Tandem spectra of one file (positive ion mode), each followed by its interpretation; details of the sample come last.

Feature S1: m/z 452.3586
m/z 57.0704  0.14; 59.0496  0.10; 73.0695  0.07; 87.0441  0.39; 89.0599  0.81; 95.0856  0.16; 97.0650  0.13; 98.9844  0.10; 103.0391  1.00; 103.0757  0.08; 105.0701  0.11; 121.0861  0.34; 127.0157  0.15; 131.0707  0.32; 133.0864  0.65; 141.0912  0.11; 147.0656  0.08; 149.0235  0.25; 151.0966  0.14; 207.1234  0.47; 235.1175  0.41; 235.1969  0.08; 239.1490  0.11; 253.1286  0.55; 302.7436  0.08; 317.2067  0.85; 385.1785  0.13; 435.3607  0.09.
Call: C23H50NO7+; most likely C23H46O7 as [M+NH4]+. No structure assigned. Likely class: Carboxylic acids and derivatives. Estimated probability 0.95. Elutes at 6.3 min.
Assigned peaks: 57.0704: C4H9+; 59.0496: C3H7O+; 87.0441: C4H7O2+; 89.0599: C4H9O2+; 95.0856: C7H11+; 97.0650: C6H9O+; 103.0391: C4H7O3+; 103.0757: C5H11O2+; 105.0701: C8H9+; 121.0861: C5H13O3+; 131.0707: C6H11O3+; 133.0864: C6H13O3+; 141.0912: C8H13O2+; 147.0656: C6H11O4+; 151.0966: C6H15O4+; 207.1234: C9H19O5+; 235.1175: C10H19O6+; 239.1490: C10H23O6+; 253.1286: C10H21O7+ (C13H29N lost)

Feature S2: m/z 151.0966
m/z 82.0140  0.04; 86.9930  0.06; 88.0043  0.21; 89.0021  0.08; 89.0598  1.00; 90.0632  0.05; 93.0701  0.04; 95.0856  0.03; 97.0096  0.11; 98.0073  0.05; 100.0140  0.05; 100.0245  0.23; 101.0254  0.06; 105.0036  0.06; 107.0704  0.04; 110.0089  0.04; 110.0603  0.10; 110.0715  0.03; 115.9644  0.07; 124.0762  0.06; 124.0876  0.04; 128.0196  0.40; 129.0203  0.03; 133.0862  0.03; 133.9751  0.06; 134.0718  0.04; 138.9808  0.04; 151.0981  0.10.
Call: Composition C6H15O4+; not identified further. Likely class: Organooxygen compounds. Possibly formed in the source. Estimated probability 0.99. Elutes at 6.3 min.
Assigned peaks: 89.0598: C4H9O2+ (C2H6O2 lost); 107.0704: C4H11O3+ (C2H4O lost); 151.0981: C6H15O4+ (precursor)

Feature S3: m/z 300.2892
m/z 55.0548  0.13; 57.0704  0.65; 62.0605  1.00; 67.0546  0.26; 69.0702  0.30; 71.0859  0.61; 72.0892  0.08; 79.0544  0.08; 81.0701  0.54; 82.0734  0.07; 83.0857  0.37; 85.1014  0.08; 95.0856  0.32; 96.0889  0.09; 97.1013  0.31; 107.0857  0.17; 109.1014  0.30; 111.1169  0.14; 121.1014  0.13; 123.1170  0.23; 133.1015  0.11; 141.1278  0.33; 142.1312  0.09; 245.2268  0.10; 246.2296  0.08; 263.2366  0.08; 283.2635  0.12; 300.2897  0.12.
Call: [M+H]+ of NAE 16:0, C18H37NO2 (rule-based lipid annotation). The spectrum gives chain length, not branching or attachment site. Elutes at 6.2 min.
Assigned peaks: 55.0548: C4H7+; 57.0704: C4H9+; 62.0605: C2H8NO+; 67.0546: C5H7+; 69.0702: C5H9+; 71.0859: C5H11+; 79.0544: C6H7+; 81.0701: C6H9+; 83.0857: C6H11+; 85.1014: C6H13+; 95.0856: C7H11+; 97.1013: C7H13+; 107.0857: C8H11+ (C10H27NO2 lost); 109.1014: C8H13+ (C10H25NO2 lost); 111.1169: C8H15+ (C10H23NO2 lost); 121.1014: C9H13+ (C9H25NO2 lost); 123.1170: C9H15+ (C9H23NO2 lost); 133.1015: C10H13+ (C8H25NO2 lost); 141.1278: C9H17O+ (C9H21NO lost); 283.2635: C18H35O2+ (NH3 lost); 300.2897: C18H38NO2+ (precursor)

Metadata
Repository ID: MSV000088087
